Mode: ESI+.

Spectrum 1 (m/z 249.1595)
55.0547  8 "C4H7+"
67.0546  3
69.0700  3
72.0447  4 "C3H6NO+"
72.0810  27 "C4H10N+"
79.0543  4
81.0700  3
83.0857  5 "C6H11+"
91.0542  24 "C7H7+"
93.0700  4
95.0856  2
97.1012  11 "C7H13+"
105.0698  2
107.0854  5 "C8H11+"
113.1074  4
114.0914  100 "C6H12NO+"
115.0949  3
120.0809  4 "C8H10N+"
125.0960  10 "C8H13O+"
126.0219  43
131.1179  68 "C6H15N2O+"
132.1217  2
135.1169  4
177.1277  3
185.0958  3
189.0909  3
189.1392  3
190.1226  44 "C12H16NO+ loss of C2H5NO"
191.1260  3
195.1382  5 "C12H19O2+ loss of C2H2N2"
202.0517  3
203.1059  3
204.1013  3
207.1492  25 "C12H19N2O+ loss of C2H2O"
231.1004  4
249.1598  36 "precursor"
Annotation?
Ion formula C14H21N2O2+; adduct and structure open. Likely class: Benzene and substituted derivatives. RT = 2.8 min

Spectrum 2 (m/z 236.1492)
69.0701  13 "C5H9+"
79.0544  12 "C6H7+"
81.0700  29 "C6H9+"
91.0544  21 "C7H7+"
93.0699  27 "C7H9+"
95.0855  41 "C7H11+"
105.0699  53 "C8H9+"
107.0856  20 "C8H11+"
109.0649  13 "C7H9O+"
109.1013  23 "C8H13+"
117.0699  14 "C9H9+"
119.0856  70 "C9H11+"
121.0648  14 "C8H9O+"
123.0805  13 "C8H11O+"
131.0857  16
133.1012  15
135.0804  22 "C9H11O+"
137.0600  19 "C8H9O2+ loss of C2H13NO3"
137.0961  100 "C9H13O+ loss of CH9NO4"
145.1012  12
147.0804  17 "C10H11O+ loss of H11NO4"
155.1066  23 "C9H15O2+ loss of CH7NO3"
157.1016  12
159.1171  17
165.0912  61 "C10H13O2+ loss of H9NO3"
171.1166  14
173.1319  11
175.1114  15
177.0910  13
183.1017  52 "C10H15O3+ loss of 2 H2O + NH3"
189.1273  18
190.1586  23
191.0703  16
201.1120  100 "C10H17O4+ loss of H2O + NH3"
217.1226  16
219.1387  18
Annotation?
Ion C10H22NO5+, likely [M+NH4]+ of C10H18O5; structure open. Likely class: Hydroxy acids and derivatives. RT = 2.7 min.
Possible structures for C10H18O5 [M+NH4]+ (probability): Hydroxysebacic acid, O=C(O)CCCCCCC(O)CC(=O)O: 0.20 | 4-hydroxydecanedioic acid, O=C(O)CCCCCC(O)CCC(=O)O: 0.04 | none of these: 0.76

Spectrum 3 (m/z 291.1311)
81.0700  4 "C6H9+"
95.0856  2 "C7H11+"
102.0912  4 "C5H12NO+"
103.0576  3
105.0700  2 "C8H9+"
107.0854  3 "C8H11+"
120.0804  2 "C8H10N+"
121.1012  3 "C9H13+"
122.0269  4
123.0526  3 "C4H8N2NaO+"
123.1168  4 "C9H15+"
130.0503  2 "C5H8NO3+"
130.0650  7 "C9H8N+"
133.1012  3 "C10H13+"
135.0801  2 "C9H11O+"
143.0943  2
143.1065  2 "C8H15O2+"
145.0493  2 "C6H9O4+"
146.0606  2 "C9H8NO+"
149.0960  2 "C10H13O+"
151.0478  12 "C5H8N2NaO2+"
152.0318  14 "C5H7NNaO3+"
159.0917  7 "C10H11N2+"
169.0583  15 "C5H10N2NaO3+"
170.0600  2
184.0759  2 "C12H10NO+"
185.0704  2 "C11H9N2O+"
188.0705  4 "C11H10NO2+"
192.1016  3 "C11H14NO2+ loss of C2H6NNaO2"
201.1025  2 "C12H13N2O+ loss of CH7NaO3"
202.1072  4 "C9H16NO4+ loss of C4H4NNa"
219.1379  2
227.0818  6
245.0921  6
274.1048  13 "C13H17NNaO4+ loss of NH3"
291.1310  100 "precursor"
What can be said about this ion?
Ion C13H20N2NaO4+, likely [M+Na]+ of C13H20N2O4; structure open. Likely class: Carboxylic acids and derivatives. RT = 2.8 min

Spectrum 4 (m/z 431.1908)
81.0700  5 "C6H9+"
85.0285  11 "C4H5O2+"
91.0541  3
93.0700  5 "C7H9+"
95.0854  4
105.0698  5 "C8H9+"
107.0855  4 "C8H11+"
117.0699  6 "C9H9+"
119.0855  5 "C9H11+"
131.0855  9 "C10H11+"
133.1011  9 "C10H13+"
135.0804  10 "C9H11O+"
141.0182  8 "C6H5O4+"
145.1012  7 "C11H13+"
147.0806  4 "C10H11O+"
149.0959  4 "C10H13O+"
151.0752  4
153.0910  7 "C9H13O2+"
159.1169  12 "C12H15+"
161.1329  4 "C12H17+"
163.0758  4 "C10H11O2+"
163.1119  4
165.0911  10 "C10H13O2+"
173.1326  31 "C13H17+"
177.0910  15 "C11H13O2+"
183.1163  8 "C14H15+"
191.1429  17 "C13H19O+"
201.1274  22 "C14H17O+"
219.1381  100 "C14H19O2+"
220.1338  14
237.1485  73 "C14H21O3+"
238.1435  19
255.0654  9
255.1585  30 "C14H23O4+"
256.0975  7
395.1698  4
What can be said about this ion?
Ion C20H31O10+, likely [M+H]+ of C20H30O10; structure open. RT = 2.8 min

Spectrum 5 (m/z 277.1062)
81.0700  3 "C6H9+"
91.0542  4
93.0699  3 "C7H9+"
95.0858  2
107.0856  2 "C8H11+"
117.0699  2
119.0855  9
121.1011  2
130.0862  3
131.0854  4 "C10H11+"
135.0805  4
135.1168  4
145.1009  2
147.0805  8 "C10H11O+"
149.0963  2
159.0806  8 "C11H11O+"
159.1168  5 "C12H15+"
177.0912  4
177.1272  5
185.0961  5 "C13H13O+ loss of C2H4O4"
187.1117  51 "C13H15O+ loss of C2H2O4"
188.1156  4
191.0696  2
195.1382  4
203.0692  12
213.0911  12 "C14H13O2+ loss of CH2O2 + H2O"
231.1017  100 "C14H15O3+ loss of CH2O2"
232.1051  8
259.0962  39 "C15H15O4+ loss of H2O"
259.1354  3
260.1006  4
277.1060  3 "precursor"
Best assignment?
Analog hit: 8,9-epoxy-14-oxo-germacra-1,10E,4,5Z,7,11-trienolide | C=C1C(=O)OC2C=C(C)CCC=C(C=O)C3OC3C12 | [M+H]+ | delta +15.9949 | +O. Ion C15H17O5+, neutral C15H16O5. The link is tentative. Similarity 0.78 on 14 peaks. RT = 2.8 min

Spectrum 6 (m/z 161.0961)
55.0183  14 "C3H3O+"
55.0547  9 "C4H7+"
56.9653  21
67.0546  13 "C5H7+ loss of C6H6O"
69.0701  18 "C5H9+ loss of C6H4O"
79.0545  11 "C6H7+ loss of C5H6O"
81.0700  14 "C6H9+ loss of C5H4O"
84.9597  19
91.0543  43 "C7H7+ loss of C4H6O"
93.0698  8 "C7H9+ loss of C4H4O"
102.9702  6
104.0124  17
105.0335  6 "C7H5O+ loss of C4H8"
105.0699  60 "C8H9+ loss of C3H4O"
113.0177  19
115.0402  6
117.0698  51 "C9H9+ loss of C2H4O"
118.0653  13
119.0855  61 "C9H11+ loss of C2H2O"
124.0465  10
128.0618  11 "C10H8+•"
129.0384  25
130.0465  12
132.0807  6
132.9691  10
133.0648  15 "C9H9O+ loss of C2H4"
133.1011  27 "C10H13+ loss of CO"
137.9872  7
138.0339  12
138.0438  23
138.9858  9
139.0292  13
143.0855  20 "C11H11+ loss of H2O"
150.0434  7
150.9802  7
161.0961  100 "precursor"
Annotation?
Ion formula C11H13O+; adduct and structure open. RT = 2.7 min

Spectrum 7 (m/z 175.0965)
55.0184  3
55.0547  19 "C4H7+"
69.0702  16 "C5H9+"
83.0856  100 "C6H11+ loss of C2H4O4"
84.0810  3
84.0889  4
87.0805  2
93.0700  3
105.0699  3
111.0804  39 "C7H11O+ loss of CH2O2 + H2O"
114.1277  2
119.0856  3
129.0909  8 "C7H13O2+ loss of CH2O2"
130.0652  4
133.1011  4
139.0753  4 "C8H11O2+ loss of 2 H2O"
157.0860  9 "C8H13O3+ loss of H2O"
175.0966  27 "precursor"
Which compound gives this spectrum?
Ion formula C8H15O4+; adduct and structure open. Likely class: Fatty Acyls. RT = 2.7 min

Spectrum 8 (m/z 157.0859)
55.0183  6 "C3H3O+"
55.0547  59 "C4H7+"
67.0546  3
69.0702  38 "C5H9+ loss of C3H4O3"
83.0856  100 "C6H11+ loss of C2H2O3"
84.0889  4
87.0804  4 "C5H11O+ loss of C3H2O2"
93.0698  5 "C7H9+ loss of CH2O2 + H2O"
97.0647  2
110.0712  2
111.0805  7 "C7H11O+ loss of CH2O2"
Best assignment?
Ion formula C8H13O3+; adduct and structure open. RT = 2.6 min

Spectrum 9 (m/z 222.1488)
57.0340  10 "C3H5O+"
79.0544  10 "C6H7+"
81.0700  16 "C6H9+"
86.0601  36 "C4H8NO+"
91.0543  15 "C7H7+"
93.0699  12 "C7H9+"
95.0854  13 "C7H11+"
105.0698  14 "C8H9+"
107.0491  9 "C7H7O+"
107.0855  16 "C8H11+"
110.0600  19 "C6H8NO+"
117.0699  10 "C9H9+"
119.0856  12 "C9H11+"
121.0647  19 "C8H9O+"
121.1013  7 "C9H13+"
122.0600  50 "C7H8NO+"
131.0858  12 "C10H11+ loss of C3H9NO2"
135.0805  11 "C9H11O+ loss of C4H9NO"
139.0392  13
144.0444  8
149.0964  8 "C10H13O+ loss of C3H7NO"
150.0912  19 "C9H12NO+ loss of C4H8O"
159.0801  17 "C11H11O+ loss of C2H9NO"
159.1167  8 "C12H15+ loss of CH5NO2"
161.1323  13 "C12H17+ loss of CH3NO2"
163.0755  21 "C10H11O2+ loss of C3H9N"
163.1116  10 "C11H15O+ loss of C2H5NO"
175.1119  9 "C12H15O+ loss of CH5NO"
176.0700  11
177.0908  28 "C11H13O2+ loss of C2H7N"
177.1258  8
181.0717  7
204.1381  29 "C13H18NO+ loss of H2O"
205.0858  11
205.1223  8 "C13H17O2+ loss of NH3"
222.1486  100 "precursor"
Best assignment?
Ion formula C13H20NO2+; adduct and structure open. RT = 2.8 min

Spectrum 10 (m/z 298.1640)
60.0812  15 "C3H10N+"
85.0285  100 "C4H5O2+"
109.0648  15 "C7H9O+"
144.1019  5 "C7H14NO2+"
155.0702  11 "C8H11O3+"
239.0913  7 "C12H15O5+ loss of C3H9N"
298.1642  44 "precursor"
Best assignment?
Ion formula C15H24NO5+; adduct and structure open. This ion alone may not settle the call. RT = 2.8 min

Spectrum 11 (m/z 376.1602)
60.0812  3
73.0287  2
79.0544  5 "C6H7+"
81.0699  4
85.0285  18 "C4H5O2+"
91.0540  5 "C7H7+"
93.0699  11 "C7H9+"
95.0855  4
101.0233  12 "C4H5O3+"
105.0699  3
107.0492  2
107.0854  3
109.1012  4
114.0660  2
119.0855  16 "C9H11+"
121.1012  3
123.0439  10 "C7H7O2+"
123.0804  3
133.1009  3
135.0802  2
137.0598  5 "C8H9O2+"
137.0963  7 "C9H13O+"
141.0182  26 "C6H5O4+"
147.0804  23 "C10H11O+"
151.1120  3
158.0446  2
159.0289  5 "C6H7O5+"
162.1124  15 "C7H16NO3+"
163.1138  2
165.0910  100 "C10H13O2+"
165.1274  3
166.0950  5
179.1063  5 "C11H15O2+"
183.1014  8 "C10H15O3+"
201.1126  11 "C10H17O4+"
316.0850  2
What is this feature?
Ion C16H26NO9+, likely [M+NH4]+ of C16H22O9; structure open. RT = 2.7 min

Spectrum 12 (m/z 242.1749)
58.0655  12 "C3H8N+"
67.0544  10 "C5H7+"
79.0544  15 "C6H7+"
81.0700  27 "C6H9+"
91.0543  11 "C7H7+"
93.0699  17 "C7H9+"
95.0854  24 "C7H11+"
102.0913  12 "C5H12NO+"
105.0699  23 "C8H9+"
107.0491  10 "C7H7O+"
107.0856  15 "C8H11+"
117.0698  13 "C9H9+"
119.0855  36 "C9H11+"
121.1012  18 "C9H13+"
123.0803  13 "C8H11O+"
123.1168  16 "C9H15+"
133.1011  23 "C10H13+"
135.0803  11
135.1168  12 "C10H15+"
143.0854  11 "C11H11+ loss of C2H13NO3"
147.0804  37 "C10H11O+ loss of C3H13NO2"
149.0962  14 "C10H13O+ loss of C3H11NO2"
150.0912  15
161.0961  64 "C11H13O+ loss of C2H11NO2"
161.1326  13 "C12H17+ loss of CH7NO3"
163.0756  10
165.0911  33 "C10H13O2+ loss of C3H11NO"
177.0911  13
178.1590  100 "C12H20N+ loss of CH2O2 + H2O"
179.1066  42 "C11H15O2+ loss of C2H9NO"
183.1016  26 "C10H15O3+ loss of C3H9N"
189.0909  52
206.1539  68 "C13H20NO+ loss of 2 H2O"
207.1015  59
224.1648  35 "C13H22NO2+ loss of H2O"
225.1113  15
Which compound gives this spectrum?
Ion formula C13H24NO3+; adduct and structure open. RT = 2.8 min

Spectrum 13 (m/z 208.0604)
67.0546  3
79.0544  3
81.0701  3
84.9597  6
91.0542  4 "C7H7+"
93.0699  5 "C7H9+"
95.0490  3
104.0494  3
105.0698  8 "C8H9+"
107.0492  4 "C7H7O+"
107.0855  3
119.0856  5
121.0524  3
121.0650  2
121.1012  6
131.0854  4
132.0444  100 "C8H6NO+ loss of C2H4O3"
133.0523  56 "C8H7NO+•"
133.1013  3
143.9969  3
145.1011  5
147.0805  10
147.1169  8
148.0394  8 "C8H6NO2+ loss of C2H4O2"
148.0745  5
149.0475  13 "C8H7NO2+•"
149.0961  4
161.0961  9
163.1118  7
164.0706  32 "C9H10NO2+ loss of CO2"
176.0343  5 "C9H6NO3+ loss of CH4O"
177.0420  4
189.0907  6
189.1272  3
191.1051  7
208.0606  16 "precursor"
Best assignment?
Ion C10H10NO4+, likely [M+H]+ of C10H9NO4; structure open. Likely class: Indoles and derivatives. RT = 2.8 min

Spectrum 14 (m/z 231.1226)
55.0183  2 "C3H3O+"
55.0547  19 "C4H7+"
57.0340  11
67.0546  3 "C5H7+"
69.0702  13 "C5H9+"
79.0544  4 "C6H7+"
83.0856  100 "C6H11+"
84.0890  3
86.0965  3
93.0699  6 "C7H9+"
95.0855  5 "C7H11+"
97.0647  2 "C6H9O+"
99.0440  3
111.0804  49 "C7H11O+"
121.0647  5 "C8H9O+"
129.0910  12 "C7H13O2+"
135.1167  2
139.0753  8 "C8H11O2+ loss of C3H8O3"
149.0962  2 "C10H13O+ loss of CH6O4"
157.0860  23 "C8H13O3+ loss of C3H6O2"
175.0965  65 "C8H15O4+ loss of C3H4O"
176.1000  2
189.1027  2
213.0440  3
213.1121  32 "C11H17O4+ loss of H2O"
231.1226  33 "precursor"
Identity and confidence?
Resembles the [M+H]+ spectrum of Suberyl glycine (O=C(O)CCCCCCC(O)=NCC(=O)O, m/z 232.1179); the precursor differs by +CH -N. So [M+H]+ of C11H18O5. The formula is firmer than the structure. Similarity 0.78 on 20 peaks. RT = 2.6 min

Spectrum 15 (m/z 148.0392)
55.0183  1 "C3H3O+ loss of C5H3NO"
55.0547  1
56.9653  3
65.0389  2 "C5H5+ loss of C3HNO2"
79.0543  4
84.0445  2
91.0542  8
92.0495  8 "C6H6N+ loss of C2O2"
93.0698  9
95.0491  5
101.0597  1
103.0541  2
105.0336  4 "C7H5O+ loss of HNCO"
105.0698  5
107.0489  2
107.0853  2
111.0441  1
115.0411  1
116.0305  2
119.0492  1
119.0856  4
120.0444  27 "C7H6NO+ loss of CO"
121.0284  7 "C7H5O2+ loss of HCN"
121.0476  1
121.0647  3
121.1011  3
123.0383  2
125.0357  2
128.0306  2
130.0286  3
130.0498  1
131.0855  2
137.0358  1
143.0015  3
146.0235  1
148.0393  100 "precursor"
Best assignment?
Ion formula C8H6NO2+; adduct and structure open. RT = 2.7 min.
Possible structures for C8H5NO2 [M+H]+ (probability): Isatin, O=C1C(O)=Nc2ccccc21: 0.26 | Phthalimide, O=C1N=C(O)c2ccccc21: 0.09 | none of these: 0.65

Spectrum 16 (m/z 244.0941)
71.0494  5 "C4H7O+"
79.0543  6 "C6H7+"
81.0336  5 "C5H5O+"
81.0700  7 "C6H9+"
85.0649  9 "C5H9O+"
91.0542  7 "C7H7+"
93.0697  6 "C7H9+"
95.0491  6 "C6H7O+"
105.0698  7 "C8H9+"
107.0854  5 "C8H11+"
119.0855  17 "C9H11+"
121.1012  6 "C9H13+"
123.0804  11 "C8H11O+"
133.1010  9 "C10H13+"
137.0960  6 "C9H13O+"
139.0390  6 "C7H7O3+"
141.1018  5
144.1019  5
145.1011  5 "C11H13+ loss of CH2NNaO3"
147.0804  12 "C10H11O+ loss of C2H4NNaO2"
161.0961  32 "C11H13O+ loss of CH2NNaO2"
162.0994  8
163.1115  5 "C11H15O+ loss of CNNaO2"
165.0911  10 "C10H13O2+ loss of C2H2NNaO"
179.1066  26 "C11H15O2+ loss of CNNaO"
180.1100  8
189.0909  17 "C12H13O2+ loss of H2NNaO"
190.0938  6
191.1069  7 "C12H15O2+ loss of NNaO"
197.1646  5
207.1016  24 "C12H15O3+ loss of NNa"
208.1050  8
209.1175  6
225.1121  12
225.1600  8
244.0942  100 "precursor"
Which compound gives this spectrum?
Ion formula C12H15NNaO3+; adduct and structure open. This ion alone may not settle the call. RT = 2.7 min

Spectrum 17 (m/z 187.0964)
55.0183  2
67.0546  5 "C5H7+"
69.0702  3
71.0494  3
79.0544  10 "C6H7+"
81.0700  22 "C6H9+"
83.0859  3
84.9596  2
85.0650  3
91.0544  2
93.0697  3
95.0855  39 "C7H11+ loss of C2H4O4"
97.0647  4 "C6H9O+ loss of C3H6O3"
100.0392  2
105.0699  13 "C8H9+ loss of CH6O4"
107.0855  3
109.0648  2
109.1012  7 "C8H13+ loss of CH2O4"
123.0804  100 "C8H11O+ loss of CH2O2 + H2O"
123.1163  3
124.0838  5
125.0597  22 "C7H9O2+ loss of C2H6O2"
131.0854  2
133.0651  3
133.1010  4
141.0910  16 "C8H13O2+ loss of CH2O2"
146.0600  4
151.0754  67 "C9H11O2+ loss of 2 H2O"
151.1108  3
152.0787  4
159.0808  3
169.0863  14 "C9H13O3+ loss of H2O"
170.1175  9
187.0960  7 "precursor"
Which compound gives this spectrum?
Ion C9H15O4+, likely [M+H]+ of C9H14O4; structure open. RT = 2.8 min

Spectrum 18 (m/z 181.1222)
55.0183  15 "C3H3O+"
55.0547  5 "C4H7+"
67.0546  22 "C5H7+"
69.0337  6 "C4H5O+"
79.0544  45 "C6H7+"
81.0336  14 "C5H5O+"
81.0700  52 "C6H9+"
85.0285  15 "C4H5O2+ loss of C7H12"
91.0542  31 "C7H7+ loss of C4H10O2"
93.0699  100 "C7H9+ loss of C4H8O2"
95.0492  7 "C6H7O+ loss of C5H10O"
95.0855  6 "C7H11+ loss of C4H6O2"
97.1011  5 "C7H13+ loss of C4H4O2"
105.0335  40
105.0700  7 "C8H9+ loss of C3H8O2"
106.0368  12
107.0491  14 "C7H7O+ loss of C4H10O"
107.0855  44 "C8H11+ loss of C3H6O2"
111.0441  6 "C6H7O2+ loss of C5H10"
117.0698  25 "C9H9+ loss of C2H8O2"
119.0856  13 "C9H11+ loss of C2H6O2"
121.0648  12 "C8H9O+ loss of C3H8O"
121.1011  94 "C9H13+ loss of C2H4O2"
122.1045  5
123.0804  6 "C8H11O+ loss of C3H6O"
125.0961  41 "C8H13O+ loss of C3H4O"
135.0448  7
135.0804  57 "C9H11O+ loss of C2H6O"
135.1167  33 "C10H15+ loss of CH2O2"
145.0648  6
145.1011  24 "C11H13+ loss of 2 H2O"
153.0910  12 "C9H13O2+ loss of C2H4"
154.1226  6
163.0752  19
163.1118  28 "C11H15O+ loss of H2O"
181.1213  10 "precursor"
Annotation?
Ion formula C11H17O2+; adduct and structure open. RT = 2.6 min

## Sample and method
Organism: Homo sapiens
MS platform: Q Exactive
Run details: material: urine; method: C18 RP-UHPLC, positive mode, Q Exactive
Study: IIN - Seed Urine Data
Accession: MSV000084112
